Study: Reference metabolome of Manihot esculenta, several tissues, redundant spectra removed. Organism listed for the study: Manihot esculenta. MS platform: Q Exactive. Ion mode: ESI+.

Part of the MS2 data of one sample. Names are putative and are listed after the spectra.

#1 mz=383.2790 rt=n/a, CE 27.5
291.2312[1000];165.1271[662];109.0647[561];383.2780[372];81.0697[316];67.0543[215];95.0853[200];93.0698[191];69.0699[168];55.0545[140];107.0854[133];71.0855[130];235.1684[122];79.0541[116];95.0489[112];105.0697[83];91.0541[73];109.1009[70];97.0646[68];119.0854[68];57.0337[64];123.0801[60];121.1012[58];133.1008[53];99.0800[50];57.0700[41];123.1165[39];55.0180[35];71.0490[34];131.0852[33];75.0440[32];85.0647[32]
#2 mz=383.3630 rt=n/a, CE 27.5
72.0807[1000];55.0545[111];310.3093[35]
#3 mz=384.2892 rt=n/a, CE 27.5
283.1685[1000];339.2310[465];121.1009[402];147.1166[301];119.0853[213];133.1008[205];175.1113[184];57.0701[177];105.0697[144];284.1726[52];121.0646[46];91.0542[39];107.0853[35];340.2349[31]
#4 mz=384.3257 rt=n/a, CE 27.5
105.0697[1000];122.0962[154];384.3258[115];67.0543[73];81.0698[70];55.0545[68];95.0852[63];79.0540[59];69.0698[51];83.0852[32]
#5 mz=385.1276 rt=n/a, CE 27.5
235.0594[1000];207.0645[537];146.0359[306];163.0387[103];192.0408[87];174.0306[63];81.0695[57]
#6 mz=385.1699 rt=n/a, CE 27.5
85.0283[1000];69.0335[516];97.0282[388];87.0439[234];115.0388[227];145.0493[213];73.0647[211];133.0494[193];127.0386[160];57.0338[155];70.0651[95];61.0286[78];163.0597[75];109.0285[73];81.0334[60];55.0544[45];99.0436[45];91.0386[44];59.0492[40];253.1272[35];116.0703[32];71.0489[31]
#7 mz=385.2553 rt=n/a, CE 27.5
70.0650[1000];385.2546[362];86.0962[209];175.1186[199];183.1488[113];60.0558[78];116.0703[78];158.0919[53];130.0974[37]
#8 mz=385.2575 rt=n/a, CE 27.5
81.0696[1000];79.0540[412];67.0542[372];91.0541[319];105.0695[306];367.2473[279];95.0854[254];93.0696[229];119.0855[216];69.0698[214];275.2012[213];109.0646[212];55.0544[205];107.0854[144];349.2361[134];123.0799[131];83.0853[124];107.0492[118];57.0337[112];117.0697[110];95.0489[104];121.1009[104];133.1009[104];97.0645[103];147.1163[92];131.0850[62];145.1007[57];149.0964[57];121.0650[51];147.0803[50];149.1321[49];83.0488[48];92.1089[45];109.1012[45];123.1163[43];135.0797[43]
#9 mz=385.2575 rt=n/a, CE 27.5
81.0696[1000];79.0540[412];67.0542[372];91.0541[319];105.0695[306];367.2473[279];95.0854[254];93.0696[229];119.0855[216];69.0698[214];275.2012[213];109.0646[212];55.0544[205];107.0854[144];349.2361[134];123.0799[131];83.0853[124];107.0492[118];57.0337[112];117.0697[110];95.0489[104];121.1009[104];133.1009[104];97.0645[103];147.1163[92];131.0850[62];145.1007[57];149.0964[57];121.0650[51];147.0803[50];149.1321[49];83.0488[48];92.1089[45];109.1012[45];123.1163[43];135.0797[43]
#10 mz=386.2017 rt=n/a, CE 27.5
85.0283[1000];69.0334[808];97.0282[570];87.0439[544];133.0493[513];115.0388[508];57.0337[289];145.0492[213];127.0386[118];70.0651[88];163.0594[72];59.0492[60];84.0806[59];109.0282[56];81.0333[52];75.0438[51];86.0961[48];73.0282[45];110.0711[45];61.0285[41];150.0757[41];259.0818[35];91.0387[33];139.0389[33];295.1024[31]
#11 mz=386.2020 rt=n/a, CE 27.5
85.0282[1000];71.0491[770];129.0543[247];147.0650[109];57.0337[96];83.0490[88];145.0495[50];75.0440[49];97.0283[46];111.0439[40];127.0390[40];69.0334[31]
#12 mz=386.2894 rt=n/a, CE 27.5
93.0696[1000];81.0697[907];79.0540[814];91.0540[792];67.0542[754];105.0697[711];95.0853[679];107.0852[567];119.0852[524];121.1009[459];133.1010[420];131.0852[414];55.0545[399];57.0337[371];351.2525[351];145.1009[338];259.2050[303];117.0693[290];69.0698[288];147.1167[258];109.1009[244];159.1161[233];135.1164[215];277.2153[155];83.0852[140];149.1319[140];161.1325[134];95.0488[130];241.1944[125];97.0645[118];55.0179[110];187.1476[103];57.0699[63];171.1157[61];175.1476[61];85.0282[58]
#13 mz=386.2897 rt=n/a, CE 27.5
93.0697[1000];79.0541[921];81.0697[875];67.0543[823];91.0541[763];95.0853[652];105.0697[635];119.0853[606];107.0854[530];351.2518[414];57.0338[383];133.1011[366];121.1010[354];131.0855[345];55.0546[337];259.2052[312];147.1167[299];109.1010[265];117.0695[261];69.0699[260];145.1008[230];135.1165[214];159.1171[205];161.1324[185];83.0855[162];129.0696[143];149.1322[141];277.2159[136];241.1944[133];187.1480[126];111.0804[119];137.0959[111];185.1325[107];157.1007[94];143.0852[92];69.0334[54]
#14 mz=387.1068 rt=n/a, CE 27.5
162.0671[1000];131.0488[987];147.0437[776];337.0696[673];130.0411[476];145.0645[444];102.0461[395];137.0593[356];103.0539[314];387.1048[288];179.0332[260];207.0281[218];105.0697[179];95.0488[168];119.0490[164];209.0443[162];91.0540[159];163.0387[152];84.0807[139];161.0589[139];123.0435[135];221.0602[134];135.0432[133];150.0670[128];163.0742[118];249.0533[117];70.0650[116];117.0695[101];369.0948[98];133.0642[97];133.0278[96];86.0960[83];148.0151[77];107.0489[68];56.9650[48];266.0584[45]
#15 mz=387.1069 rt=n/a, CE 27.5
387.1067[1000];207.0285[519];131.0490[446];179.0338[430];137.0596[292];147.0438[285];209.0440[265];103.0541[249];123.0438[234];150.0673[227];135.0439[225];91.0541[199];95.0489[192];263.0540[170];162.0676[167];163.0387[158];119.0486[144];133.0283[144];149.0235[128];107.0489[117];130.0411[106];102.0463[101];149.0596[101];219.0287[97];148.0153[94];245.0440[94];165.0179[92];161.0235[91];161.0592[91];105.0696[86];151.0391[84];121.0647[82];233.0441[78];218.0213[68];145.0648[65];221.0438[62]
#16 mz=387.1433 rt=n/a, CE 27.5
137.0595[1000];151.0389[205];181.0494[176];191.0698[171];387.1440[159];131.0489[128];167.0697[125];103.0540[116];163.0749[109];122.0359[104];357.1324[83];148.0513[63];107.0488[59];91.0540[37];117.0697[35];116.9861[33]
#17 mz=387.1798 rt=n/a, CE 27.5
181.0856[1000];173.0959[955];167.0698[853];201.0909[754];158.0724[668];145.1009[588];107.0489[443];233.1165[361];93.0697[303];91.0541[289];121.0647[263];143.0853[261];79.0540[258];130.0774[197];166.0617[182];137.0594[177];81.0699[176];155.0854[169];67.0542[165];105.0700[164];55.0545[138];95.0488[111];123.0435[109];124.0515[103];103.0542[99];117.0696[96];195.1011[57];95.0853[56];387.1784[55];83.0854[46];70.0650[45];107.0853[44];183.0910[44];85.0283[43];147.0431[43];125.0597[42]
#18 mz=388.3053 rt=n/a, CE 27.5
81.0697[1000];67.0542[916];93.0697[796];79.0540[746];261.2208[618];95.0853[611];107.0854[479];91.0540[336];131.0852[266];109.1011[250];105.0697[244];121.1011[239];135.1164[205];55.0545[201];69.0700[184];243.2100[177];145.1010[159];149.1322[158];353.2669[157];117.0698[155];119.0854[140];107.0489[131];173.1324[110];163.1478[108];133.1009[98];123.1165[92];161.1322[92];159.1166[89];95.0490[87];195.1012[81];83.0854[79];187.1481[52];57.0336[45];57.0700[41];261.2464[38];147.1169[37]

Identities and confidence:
1 (383.2790): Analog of MG 18:3; mass difference +30.0106, +CH2O. Ion C22H39O5+, neutral C22H38O5. The scaffold is a hypothesis.
Assigned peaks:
- 55.0545 = C4H7+
- 57.0337 = C3H5O+
- 57.0700 = C4H9+
- 67.0543 = C5H7+
- 69.0699 = C5H9+
- 71.0490 = C4H7O+
- 79.0541 = C6H7+
- 81.0697 = C6H9+
- 85.0647 = C5H9O+
- 91.0541 = C7H7+
- 93.0698 = C7H9+
- 95.0489 = C6H7O+
- 95.0853 = C7H11+
- 97.0646 = C6H9O+
- 99.0800 = C6H11O+
- 105.0697 = C8H9+
- 107.0854 = C8H11+
- 109.0647 = C7H9O+
- 109.1009 = C8H13+
- 119.0854 = C9H11+
- 121.1012 = C9H13+
- 123.0801 = C8H11O+
- 123.1165 = C9H15+
- 131.0852 = C10H11+
- 133.1008 = C10H13+
- 165.1271 = C11H17O+
- 291.2312 = C19H31O2+
- 383.2780 = precursor
2 (383.3630): C23H47N2O2+; most likely C23H46N2O2 as [M+H]+. No structure assigned.
Chance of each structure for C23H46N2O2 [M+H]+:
- N-[(2S)-1-amino-3-methyl-1-oxobutan-2-yl]octadecanamide, CCCCCCCCCCCCCCCCCC(=O)NC(C(N)=O)C(C)C (0.17)
- N-[(2S)-2-amino-3-methylbutanoyl]octadecanamide, CCCCCCCCCCCCCCCCCC(=O)NC(=O)C(N)C(C)C (0.08)
- something else (0.75)
Assigned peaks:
- 55.0545 = C4H7+
- 72.0807 = C4H10N+
3 (384.2892): The ion is C25H38NO2+. Likely class: Benzene and substituted derivatives.
Assigned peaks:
- 57.0701 = C4H9+
- 105.0697 = C8H9+
- 119.0853 = C9H11+
- 121.0646 = C8H9O+
- 121.1009 = C9H13+
- 133.1008 = C10H13+
- 147.1166 = C11H15+
- 175.1113 = C12H15O+
- 283.1685 = C19H23O2+
- 339.2310 = C23H31O2+
4 (384.3257): C26H42NO+; most likely C26H41NO as [M+H]+. No structure assigned. Likely class: Fatty Acyls.
Assigned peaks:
- 55.0545 = C4H7+
- 67.0543 = C5H7+
- 69.0698 = C5H9+
- 79.0540 = C6H7+
- 81.0698 = C6H9+
- 95.0852 = C7H11+
- 105.0697 = C8H9+
- 122.0962 = C8H12N+
- 384.3258 = precursor
5 (385.1276): Tentative composition C21H21O7+.
Assigned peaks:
- 81.0695 = C6H9+
- 146.0359 = C9H6O2+•
- 163.0387 = C9H7O3+
- 207.0645 = C11H11O4+
- 235.0594 = C12H11O5+
6 (385.1699): C15H29O11+; most likely C15H28O11 as [M+H]+. No structure assigned.
Assigned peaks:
- 55.0544 = C4H7+
- 57.0338 = C3H5O+
- 59.0492 = C3H7O+
- 61.0286 = C2H5O2+
- 69.0335 = C4H5O+
- 73.0647 = C4H9O+
- 81.0334 = C5H5O+
- 85.0283 = C4H5O2+
- 87.0439 = C4H7O2+
- 91.0386 = C3H7O3+
- 97.0282 = C5H5O2+
- 99.0436 = C5H7O2+
- 109.0285 = C6H5O2+
- 115.0388 = C5H7O3+
- 127.0386 = C6H7O3+
- 133.0494 = C5H9O4+
- 145.0493 = C6H9O4+
- 163.0597 = C6H11O5+
7 (385.2553): C17H33N6O4+; most likely C17H32N6O4 as [M+H]+. No structure assigned. Likely class: Polypeptides.
Chance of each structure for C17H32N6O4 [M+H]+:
- prolylisoleucylarginine, CCC(C)C(NC(=O)C1CCCN1)C(=O)NC(CCCN=C(N)N)C(=O)O (0.34)
- Pro-Leu-Arg, CC(C)CC(NC(=O)C1CCCN1)C(=O)NC(CCCN=C(N)N)C(=O)O (0.05)
- something else (0.61)
Assigned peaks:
- 70.0650 = C4H8N+
- 86.0962 = C5H12N+
- 116.0703 = C5H10NO2+
- 158.0919 = C6H12N3O2+
- 175.1186 = C6H15N4O2+
- 183.1488 = C10H19N2O+
- 385.2546 = precursor
8 (385.2575): The ion is C21H37O6+.
Assigned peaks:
- 55.0544 = C4H7+
- 57.0337 = C3H5O+
- 67.0542 = C5H7+
- 69.0698 = C5H9+
- 79.0540 = C6H7+
- 81.0696 = C6H9+
- 83.0488 = C5H7O+
- 83.0853 = C6H11+
- 91.0541 = C7H7+
- 93.0696 = C7H9+
- 95.0489 = C6H7O+
- 95.0854 = C7H11+
- 97.0645 = C6H9O+
- 105.0695 = C8H9+
- 107.0492 = C7H7O+
- 107.0854 = C8H11+
- 109.0646 = C7H9O+
- 109.1012 = C8H13+
- 117.0697 = C9H9+
- 119.0855 = C9H11+
- 121.0650 = C8H9O+
- 121.1009 = C9H13+
- 123.0799 = C8H11O+
- 123.1163 = C9H15+
- 131.0850 = C10H11+
- 133.1009 = C10H13+
- 135.0797 = C9H11O+
- 145.1007 = C11H13+
- 147.0803 = C10H11O+
- 147.1163 = C11H15+
- 149.0964 = C10H13O+
- 149.1321 = C11H17+
- 349.2361 = C21H33O4+
- 367.2473 = C21H35O5+
9 (385.2575): Tentative composition C21H37O6+.
Assigned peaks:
- 55.0544 = C4H7+
- 57.0337 = C3H5O+
- 67.0542 = C5H7+
- 69.0698 = C5H9+
- 79.0540 = C6H7+
- 81.0696 = C6H9+
- 83.0488 = C5H7O+
- 83.0853 = C6H11+
- 91.0541 = C7H7+
- 93.0696 = C7H9+
- 95.0489 = C6H7O+
- 95.0854 = C7H11+
- 97.0645 = C6H9O+
- 105.0695 = C8H9+
- 107.0492 = C7H7O+
- 107.0854 = C8H11+
- 109.0646 = C7H9O+
- 109.1012 = C8H13+
- 117.0697 = C9H9+
- 119.0855 = C9H11+
- 121.0650 = C8H9O+
- 121.1009 = C9H13+
- 123.0799 = C8H11O+
- 123.1163 = C9H15+
- 131.0850 = C10H11+
- 133.1009 = C10H13+
- 135.0797 = C9H11O+
- 145.1007 = C11H13+
- 147.0803 = C10H11O+
- 147.1163 = C11H15+
- 149.0964 = C10H13O+
- 149.1321 = C11H17+
- 349.2361 = C21H33O4+
- 367.2473 = C21H35O5+
10 (386.2017): C15H32NO10+; most likely C15H28O10 as [M+NH4]+. No structure assigned.
Assigned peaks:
- 57.0337 = C3H5O+
- 59.0492 = C3H7O+
- 61.0285 = C2H5O2+
- 69.0334 = C4H5O+
- 73.0282 = C3H5O2+
- 75.0438 = C3H7O2+
- 81.0333 = C5H5O+
- 85.0283 = C4H5O2+
- 87.0439 = C4H7O2+
- 97.0282 = C5H5O2+
- 109.0282 = C6H5O2+
- 115.0388 = C5H7O3+
- 127.0386 = C6H7O3+
- 133.0493 = C5H9O4+
- 145.0492 = C6H9O4+
- 150.0757 = C5H12NO4+
- 163.0594 = C6H11O5+
11 (386.2020): C15H32NO10+; most likely C15H28O10 as [M+NH4]+. No structure assigned. Likely class: Organooxygen compounds.
Chance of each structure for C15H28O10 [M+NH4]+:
- CC(C)OC1OC(COC2OC(C)C(O)C(O)C2O)C(O)C(O)C1O (0.21)
- CCCOC1OC(COC2OC(C)C(O)C(O)C2O)C(O)C(O)C1O (in silico) (0.05)
- something else (0.74)
Assigned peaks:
- 57.0337 = C3H5O+
- 71.0491 = C4H7O+
- 75.0440 = C3H7O2+
- 83.0490 = C5H7O+
- 85.0282 = C4H5O2+
- 97.0283 = C5H5O2+
- 111.0439 = C6H7O2+
- 127.0390 = C6H7O3+
- 129.0543 = C6H9O3+
- 145.0495 = C6H9O4+
- 147.0650 = C6H11O4+
12 (386.2894): The ion is C21H40NO5+. Likely class: Fatty Acyls.
Assigned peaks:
- 55.0179 = C3H3O+
- 55.0545 = C4H7+
- 57.0337 = C3H5O+
- 57.0699 = C4H9+
- 67.0542 = C5H7+
- 69.0698 = C5H9+
- 79.0540 = C6H7+
- 81.0697 = C6H9+
- 83.0852 = C6H11+
- 85.0282 = C4H5O2+
- 91.0540 = C7H7+
- 93.0696 = C7H9+
- 95.0488 = C6H7O+
- 95.0853 = C7H11+
- 97.0645 = C6H9O+
- 105.0697 = C8H9+
- 107.0852 = C8H11+
- 109.1009 = C8H13+
- 117.0693 = C9H9+
- 119.0852 = C9H11+
- 121.1009 = C9H13+
- 131.0852 = C10H11+
- 133.1010 = C10H13+
- 135.1164 = C10H15+
- 145.1009 = C11H13+
- 147.1167 = C11H15+
- 149.1319 = C11H17+
- 159.1161 = C12H15+
- 161.1325 = C12H17+
- 171.1157 = C13H15+
- 175.1476 = C13H19+
- 187.1476 = C14H19+
- 241.1944 = C18H25+
- 259.2050 = C18H27O+
- 277.2153 = C18H29O2+
- 351.2525 = C21H35O4+
13 (386.2897): The ion is C21H40NO5+. Likely class: Fatty Acyls.
Assigned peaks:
- 55.0546 = C4H7+
- 57.0338 = C3H5O+
- 67.0543 = C5H7+
- 69.0334 = C4H5O+
- 69.0699 = C5H9+
- 79.0541 = C6H7+
- 81.0697 = C6H9+
- 83.0855 = C6H11+
- 91.0541 = C7H7+
- 93.0697 = C7H9+
- 95.0853 = C7H11+
- 105.0697 = C8H9+
- 107.0854 = C8H11+
- 109.1010 = C8H13+
- 111.0804 = C7H11O+
- 117.0695 = C9H9+
- 119.0853 = C9H11+
- 121.1010 = C9H13+
- 129.0696 = C10H9+
- 131.0855 = C10H11+
- 133.1011 = C10H13+
- 135.1165 = C10H15+
- 137.0959 = C9H13O+
- 143.0852 = C11H11+
- 145.1008 = C11H13+
- 147.1167 = C11H15+
- 149.1322 = C11H17+
- 157.1007 = C12H13+
- 159.1171 = C12H15+
- 161.1324 = C12H17+
- 185.1325 = C14H17+
- 187.1480 = C14H19+
- 241.1944 = C18H25+
- 259.2052 = C18H27O+
- 277.2159 = C18H29O2+
- 351.2518 = C21H35O4+
14 (387.1068): [M+H]+ of Cleomiscosin A (C20H18O8); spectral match. COc1cc(C2Oc3c(OC)cc4ccc(=O)oc4c3OC2CO)ccc1O.
Assigned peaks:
- 91.0540 = C7H7+ benzyl/tropylium
- 95.0488 = C6H7O+
- 102.0461 = C8H6+•
- 103.0539 = C8H7+
- 105.0697 = C8H9+
- 107.0489 = C7H7O+
- 117.0695 = C9H9+
- 119.0490 = C8H7O+
- 123.0435 = C7H7O2+
- 130.0411 = C9H6O+•
- 131.0488 = C9H7O+
- 133.0278 = C8H5O2+
- 133.0642 = C9H9O+
- 135.0432 = C8H7O2+
- 137.0593 = C8H9O2+
- 145.0645 = C10H9O+
- 147.0437 = C9H7O2+
- 150.0670 = C9H10O2+•
- 161.0589 = C10H9O2+
- 162.0671 = C10H10O2+•
- 163.0387 = C9H7O3+
- 163.0742 = C10H11O2+
- 179.0332 = C9H7O4+
- 207.0281 = C10H7O5+
- 209.0443 = C10H9O5+
- 221.0602 = C15H9O2+
- 249.0533 = C16H9O3+
- 337.0696 = C19H13O6+
- 369.0948 = C20H17O7+
- 387.1048 = precursor
15 (387.1069): [M+H]+ of C20H18O8. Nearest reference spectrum Cleomiscosin A, COc1cc(C2Oc3c(OC)cc4ccc(=O)oc4c3OC2CO)ccc1O; the fit is partial, so an isomer is as likely.
Assigned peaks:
- 91.0541 = C7H7+
- 95.0489 = C6H7O+
- 102.0463 = C8H6+•
- 103.0541 = C8H7+
- 105.0696 = C8H9+
- 107.0489 = C7H7O+
- 119.0486 = C8H7O+
- 121.0647 = C8H9O+
- 123.0438 = C7H7O2+
- 130.0411 = C9H6O+•
- 131.0490 = C9H7O+
- 133.0283 = C8H5O2+
- 135.0439 = C8H7O2+
- 137.0596 = C8H9O2+
- 145.0648 = C10H9O+
- 147.0438 = C9H7O2+
- 149.0235 = C8H5O3+
- 150.0673 = C9H10O2+•
- 151.0391 = C8H7O3+
- 161.0235 = C9H5O3+
- 162.0676 = C10H10O2+•
- 163.0387 = C9H7O3+
- 165.0179 = C8H5O4+
- 179.0338 = C9H7O4+
- 207.0285 = C10H7O5+
- 209.0440 = C10H9O5+
- 387.1067 = precursor
16 (387.1433): The ion is C21H23O7+.
Assigned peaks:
- 103.0540 = C8H7+
- 107.0488 = C7H7O+
- 122.0359 = C7H6O2+•
- 131.0489 = C9H7O+
- 137.0595 = C8H9O2+
- 151.0389 = C8H7O3+
- 163.0749 = C10H11O2+
- 167.0697 = C9H11O3+
- 181.0494 = C9H9O4+
- 191.0698 = C11H11O3+
- 357.1324 = C20H21O6+
- 387.1440 = precursor
17 (387.1798): Putatively Fragransin B2 (C22H28O7, [M+H-H2O]+): COc1cc(C2OC(c3cc(OC)c(O)c(OC)c3)C(C)C2C)cc(OC)c1O.
Assigned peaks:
- 79.0540 = C6H7+
- 81.0699 = C6H9+
- 91.0541 = C7H7+ benzyl/tropylium
- 93.0697 = C7H9+
- 95.0488 = C6H7O+
- 103.0542 = C8H7+
- 105.0700 = C8H9+
- 107.0489 = C7H7O+
- 117.0696 = C9H9+
- 121.0647 = C8H9O+
- 123.0435 = C7H7O2+
- 124.0515 = C7H8O2+•
- 130.0774 = C10H10+•
- 137.0594 = C8H9O2+
- 143.0853 = C11H11+
- 145.1009 = C11H13+
- 147.0431 = C9H7O2+
- 155.0854 = C12H11+
- 158.0724 = C11H10O+•
- 166.0617 = C9H10O3+•
- 167.0698 = C9H11O3+
- 173.0959 = C12H13O+
- 181.0856 = C10H13O3+
- 195.1011 = C11H15O3+
- 201.0909 = C13H13O2+
- 233.1165 = C14H17O3+
- 387.1784 = precursor
18 (388.3053): The ion is C21H42NO5+.
Assigned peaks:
- 55.0545 = C4H7+
- 57.0336 = C3H5O+
- 57.0700 = C4H9+
- 67.0542 = C5H7+
- 69.0700 = C5H9+
- 79.0540 = C6H7+
- 81.0697 = C6H9+
- 83.0854 = C6H11+
- 91.0540 = C7H7+
- 93.0697 = C7H9+
- 95.0490 = C6H7O+
- 95.0853 = C7H11+
- 105.0697 = C8H9+
- 107.0489 = C7H7O+
- 107.0854 = C8H11+
- 109.1011 = C8H13+
- 117.0698 = C9H9+
- 119.0854 = C9H11+
- 121.1011 = C9H13+
- 123.1165 = C9H15+
- 131.0852 = C10H11+
- 133.1009 = C10H13+
- 135.1164 = C10H15+
- 145.1010 = C11H13+
- 149.1322 = C11H17+
- 159.1166 = C12H15+
- 161.1322 = C12H17+
- 163.1478 = C12H19+
- 173.1324 = C13H17+
- 187.1481 = C14H19+
- 195.1012 = C11H15O3+
- 243.2100 = C18H27+
- 261.2208 = C18H29O+
- 353.2669 = C21H37O4+
